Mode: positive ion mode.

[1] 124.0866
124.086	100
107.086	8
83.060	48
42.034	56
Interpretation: Composition C6H10N3+; not identified further. (p = 1.00). RT = 2573 s.
Annotated peaks: 42.034 C2H4N+ (loss of C4H6N2); 83.060 C4H7N2+ (loss of C2H3N); 124.086 precursor

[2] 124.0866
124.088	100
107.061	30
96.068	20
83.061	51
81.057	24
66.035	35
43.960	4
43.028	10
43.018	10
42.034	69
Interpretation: Composition C6H10N3+; not identified further. (p = 1.00). RT = 2529 s.
Annotated peaks: 42.034 C2H4N+ (loss of C4H6N2); 83.061 C4H7N2+ (loss of C2H3N); 107.061 C6H7N2+ (loss of NH3); 124.088 precursor

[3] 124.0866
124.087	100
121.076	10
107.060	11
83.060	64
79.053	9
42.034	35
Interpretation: Composition C6H10N3+; not identified further. (p = 1.00). RT = 2257 s.
Annotated peaks: 42.034 C2H4N+ (loss of C4H6N2); 83.060 C4H7N2+ (loss of C2H3N); 107.060 C6H7N2+ (loss of NH3); 124.087 precursor

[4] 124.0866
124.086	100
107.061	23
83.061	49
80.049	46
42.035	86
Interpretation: Composition C6H10N3+; not identified further. (p = 0.99). RT = 2527 s.
Annotated peaks: 42.035 C2H4N+ (loss of C4H6N2); 80.049 C5H6N+ (loss of CH4N2); 83.061 C4H7N2+ (loss of C2H3N); 107.061 C6H7N2+ (loss of NH3); 124.086 precursor

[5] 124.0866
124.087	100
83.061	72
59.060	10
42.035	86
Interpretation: Composition C6H10N3+; not identified further. Likely class: Organonitrogen compounds. (p = 1.00). RT = 2491 s.
Annotated peaks: 42.035 C2H4N+ (loss of C4H6N2); 59.060 C2H7N2+ (loss of C4H3N); 83.061 C4H7N2+ (loss of C2H3N); 124.087 precursor

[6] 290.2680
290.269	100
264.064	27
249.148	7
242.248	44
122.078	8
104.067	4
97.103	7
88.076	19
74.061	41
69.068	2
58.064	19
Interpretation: Composition C16H36NO3+; not identified further. Likely class: Organonitrogen compounds. (p = 0.99). RT = 2239 s.
Annotated peaks: 58.064 C3H8N+; 69.068 C5H9+; 74.061 C3H8NO+; 88.076 C4H10NO+; 242.248 C15H32NO+ (loss of CH4O2); 290.269 precursor
Chance of each structure for C16H35NO3 [M+H]+: N,N-bis(2-hydroxyethyl)dodecan-1-amine oxide, CCCCCCCCCCCC[N+]([O-])(CCO)CCO (0.32); something else (0.68)

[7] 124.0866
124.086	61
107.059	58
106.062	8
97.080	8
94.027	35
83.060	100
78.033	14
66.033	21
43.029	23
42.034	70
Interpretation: Composition C6H10N3+; not identified further. (p = 1.00). RT = 2608 s.
Annotated peaks: 42.034 C2H4N+ (loss of C4H6N2); 66.033 C4H4N+ (loss of C2H6N2); 78.033 C5H4N+ (loss of CH6N2); 83.060 C4H7N2+ (loss of C2H3N); 107.059 C6H7N2+ (loss of NH3); 124.086 precursor

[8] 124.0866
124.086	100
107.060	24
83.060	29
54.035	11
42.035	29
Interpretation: Composition C6H10N3+; not identified further. (p = 1.00). RT = 2327 s.
Annotated peaks: 42.035 C2H4N+ (loss of C4H6N2); 54.035 C3H4N+ (loss of C3H6N2); 83.060 C4H7N2+ (loss of C2H3N); 107.060 C6H7N2+ (loss of NH3); 124.086 precursor

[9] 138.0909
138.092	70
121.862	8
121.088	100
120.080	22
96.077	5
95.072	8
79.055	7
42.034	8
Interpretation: Likely formula C8H11NO ([M+H]+, ion C8H12NO+). (p = 0.72). RT = 2219 s.
Annotated peaks: 42.034 C2H4N+ (loss of C6H8O); 79.055 C6H7+ (loss of C2H5NO); 120.080 C8H10N+ (loss of H2O); 138.092 precursor
Chance of each structure: 2,4,6-Trimethylpyridine 1-oxide, Cc1cc(C)[n+]([O-])c(C)c1 as [M+H]+ (0.25); 1-hydroxy-2,4,5-trimethylpyridin-1-ium, Cc1cc(C)[n+](O)cc1C as [M]+ (0.13); 1-hydroxy-2,3,6-trimethylpyridin-1-ium, Cc1ccc(C)[n+](O)c1C as [M]+ (0.09); 1-hydroxy-2,3,4-trimethylpyridin-1-ium, Cc1cc[n+](O)c(C)c1C as [M]+ (0.07); 2,3,5-trimethyl-1-oxidopyridin-1-ium, Cc1cc(C)c(C)[n+]([O-])c1 as [M+H]+ (0.04); something else (0.42)

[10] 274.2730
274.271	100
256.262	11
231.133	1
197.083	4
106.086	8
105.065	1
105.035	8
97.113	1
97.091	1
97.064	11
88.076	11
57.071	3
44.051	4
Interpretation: Composition C16H36NO2+; not identified further. Likely class: Fatty Acyls. (p = 1.00). RT = 2602 s.
Annotated peaks: 44.051 C2H6N+; 57.071 C4H9+; 88.076 C4H10NO+; 97.064 C6H9O+; 106.086 C4H12NO2+; 256.262 C16H34NO+ (loss of H2O); 274.271 precursor
Chance of each structure: Palmitic acid, CCCCCCCCCCCCCCCC(=O)O as [M+NH4]+ (0.30); Lauryldiethanolamine, CCCCCCCCCCCCN(CCO)CCO as [M+H]+ (0.24); something else (0.46)

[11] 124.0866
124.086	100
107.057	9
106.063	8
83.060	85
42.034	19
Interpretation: Composition C6H10N3+; not identified further. (p = 1.00). RT = 2328 s.
Annotated peaks: 42.034 C2H4N+ (loss of C4H6N2); 83.060 C4H7N2+ (loss of C2H3N); 124.086 precursor

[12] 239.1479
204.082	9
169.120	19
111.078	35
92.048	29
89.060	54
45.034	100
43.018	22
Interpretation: Likely formula C10H22O6 ([M+H]+, ion C10H23O6+). (p = 0.94). RT = 2270 s.
Annotated peaks: 43.018 C2H3O+; 45.034 C2H5O+; 89.060 C4H9O2+
Chance of each structure for C10H22O6 [M+H]+: pentaethylene glycol, OCCOCCOCCOCCOCCO (0.24); something else (0.76)

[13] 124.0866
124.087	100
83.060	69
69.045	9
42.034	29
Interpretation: Composition C6H10N3+; not identified further. (p = 1.00). RT = 2224 s.
Annotated peaks: 42.034 C2H4N+ (loss of C4H6N2); 69.045 C3H5N2+ (loss of C3H5N); 83.060 C4H7N2+ (loss of C2H3N); 124.087 precursor

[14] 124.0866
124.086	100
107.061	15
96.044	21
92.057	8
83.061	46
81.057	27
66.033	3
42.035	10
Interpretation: Composition C6H10N3+; not identified further. Likely class: Diazines. (p = 1.00). RT = 2492 s.
Annotated peaks: 42.035 C2H4N+ (loss of C4H6N2); 66.033 C4H4N+ (loss of C2H6N2); 83.061 C4H7N2+ (loss of C2H3N); 107.061 C6H7N2+ (loss of NH3); 124.086 precursor

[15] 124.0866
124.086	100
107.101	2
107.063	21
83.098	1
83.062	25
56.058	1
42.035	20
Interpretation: Composition C6H10N3+; not identified further. (p = 1.00). RT = 2456 s.
Annotated peaks: 42.035 C2H4N+ (loss of C4H6N2); 83.062 C4H7N2+ (loss of C2H3N); 124.086 precursor

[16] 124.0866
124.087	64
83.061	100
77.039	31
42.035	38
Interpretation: Composition C6H10N3+; not identified further. Likely class: Organonitrogen compounds. (p = 1.00). RT = 2653 s.
Annotated peaks: 83.061 C4H7N2+ (loss of C2H3N); 124.087 precursor

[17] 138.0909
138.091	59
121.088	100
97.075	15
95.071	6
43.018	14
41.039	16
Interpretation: Composition C8H12NO+; not identified further. (p = 0.99). RT = 2258 s.
Annotated peaks: 41.039 C3H5+ (loss of C5H7NO); 43.018 C2H3O+ (loss of C6H9N); 138.091 precursor
Chance of each structure: 2,4,6-Trimethylpyridine 1-oxide, Cc1cc(C)[n+]([O-])c(C)c1 as [M+H]+ (0.17); 1-hydroxy-3,4,5-trimethylpyridin-1-ium, Cc1c[n+](O)cc(C)c1C as [M]+ (0.09); 1-hydroxy-2,3,4-trimethylpyridin-1-ium, Cc1cc[n+](O)c(C)c1C as [M]+ (0.09); 1-hydroxy-2,3,6-trimethylpyridin-1-ium, Cc1ccc(C)[n+](O)c1C as [M]+ (0.08); 2,4,5-trimethyl-1-oxidopyridin-1-ium, Cc1cc(C)[n+]([O-])cc1C as [M+H]+ (0.04); something else (0.53)

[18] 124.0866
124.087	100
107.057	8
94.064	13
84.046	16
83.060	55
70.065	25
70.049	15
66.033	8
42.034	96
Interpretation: Composition C6H10N3+; not identified further. (p = 0.98). RT = 2294 s.
Annotated peaks: 42.034 C2H4N+ (loss of C4H6N2); 66.033 C4H4N+ (loss of C2H6N2); 70.065 C4H8N+ (loss of C2H2N2); 83.060 C4H7N2+ (loss of C2H3N); 124.087 precursor

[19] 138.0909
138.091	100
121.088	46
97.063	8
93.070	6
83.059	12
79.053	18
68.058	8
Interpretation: Composition C8H12NO+; not identified further. (p = 1.00). RT = 2358 s.
Annotated peaks: 79.053 C6H7+ (loss of C2H5NO); 93.070 C7H9+ (loss of CH3NO); 138.091 precursor
Chance of each structure: 1-hydroxy-3,4,5-trimethylpyridin-1-ium, Cc1c[n+](O)cc(C)c1C as [M]+ (0.12); 2,4,6-Trimethylpyridine 1-oxide, Cc1cc(C)[n+]([O-])c(C)c1 as [M+H]+ (0.10); 1-hydroxy-2,4,5-trimethylpyridin-1-ium, Cc1cc(C)[n+](O)cc1C as [M]+ (0.07); 1-hydroxy-2,3,6-trimethylpyridin-1-ium, Cc1ccc(C)[n+](O)c1C as [M]+ (0.07); something else (0.64)

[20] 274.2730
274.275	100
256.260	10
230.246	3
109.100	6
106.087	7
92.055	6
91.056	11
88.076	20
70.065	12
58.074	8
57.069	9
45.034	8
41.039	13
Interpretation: Composition C16H36NO2+; not identified further. Likely class: Fatty Acyls. (p = 1.00). RT = 2570 s.
Annotated peaks: 41.039 C3H5+; 45.034 C2H5O+; 57.069 C4H9+; 70.065 C4H8N+; 88.076 C4H10NO+; 106.087 C4H12NO2+; 109.100 C8H13+; 230.246 C14H32NO+ (loss of C2H4O); 274.275 precursor
Chance of each structure: Palmitic acid, CCCCCCCCCCCCCCCC(=O)O as [M+NH4]+ (0.30); Lauryldiethanolamine, CCCCCCCCCCCCN(CCO)CCO as [M+H]+ (0.08); something else (0.62)

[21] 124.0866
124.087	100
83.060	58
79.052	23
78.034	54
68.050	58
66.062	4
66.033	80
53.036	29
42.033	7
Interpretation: Composition C6H10N3+; not identified further. Likely class: Diazines. (p = 1.00). RT = 2659 s.
Annotated peaks: 42.033 C2H4N+ (loss of C4H6N2); 66.033 C4H4N+ (loss of C2H6N2); 68.050 C4H6N+ (loss of C2H4N2); 78.034 C5H4N+ (loss of CH6N2); 83.060 C4H7N2+ (loss of C2H3N); 124.087 precursor

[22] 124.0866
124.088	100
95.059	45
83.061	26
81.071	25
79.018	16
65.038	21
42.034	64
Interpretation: Composition C6H10N3+; not identified further. (p = 0.99). RT = 2568 s.
Annotated peaks: 42.034 C2H4N+ (loss of C4H6N2); 65.038 C5H5+ (loss of CH5N3); 83.061 C4H7N2+ (loss of C2H3N); 95.059 C5H7N2+ (loss of CH3N); 124.088 precursor

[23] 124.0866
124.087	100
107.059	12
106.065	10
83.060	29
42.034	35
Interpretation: Composition C6H10N3+; not identified further. (p = 1.00). RT = 2226 s.
Annotated peaks: 42.034 C2H4N+ (loss of C4H6N2); 83.060 C4H7N2+ (loss of C2H3N); 107.059 C6H7N2+ (loss of NH3); 124.087 precursor

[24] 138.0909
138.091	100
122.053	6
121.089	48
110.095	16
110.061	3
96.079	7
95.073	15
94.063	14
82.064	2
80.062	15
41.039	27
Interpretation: Composition C8H12NO+; not identified further. (p = 1.00). RT = 2418 s.
Annotated peaks: 41.039 C3H5+ (loss of C5H7NO); 110.061 C6H8NO+ (loss of C2H4); 110.095 C7H12N+ (loss of CO); 138.091 precursor
Chance of each structure: 2,4,6-Trimethylpyridine 1-oxide, Cc1cc(C)[n+]([O-])c(C)c1 as [M+H]+ (0.24); 1-hydroxy-2,4,5-trimethylpyridin-1-ium, Cc1cc(C)[n+](O)cc1C as [M]+ (0.13); 1-hydroxy-2,3,6-trimethylpyridin-1-ium, Cc1ccc(C)[n+](O)c1C as [M]+ (0.09); 1-hydroxy-2,3,4-trimethylpyridin-1-ium, Cc1cc[n+](O)c(C)c1C as [M]+ (0.07); 2,3,5-trimethyl-1-oxidopyridin-1-ium, Cc1cc(C)c(C)[n+]([O-])c1 as [M+H]+ (0.04); something else (0.43)

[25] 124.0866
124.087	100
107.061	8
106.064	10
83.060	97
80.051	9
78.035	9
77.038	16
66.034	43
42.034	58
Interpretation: Composition C6H10N3+; not identified further. (p = 1.00). RT = 2459 s.
Annotated peaks: 42.034 C2H4N+ (loss of C4H6N2); 66.034 C4H4N+ (loss of C2H6N2); 78.035 C5H4N+ (loss of CH6N2); 80.051 C5H6N+ (loss of CH4N2); 83.060 C4H7N2+ (loss of C2H3N); 107.061 C6H7N2+ (loss of NH3); 124.087 precursor

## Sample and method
Sample origin: Homo sapiens
Mass spectrometer: 6545 Q-TOF LC/MS
Study: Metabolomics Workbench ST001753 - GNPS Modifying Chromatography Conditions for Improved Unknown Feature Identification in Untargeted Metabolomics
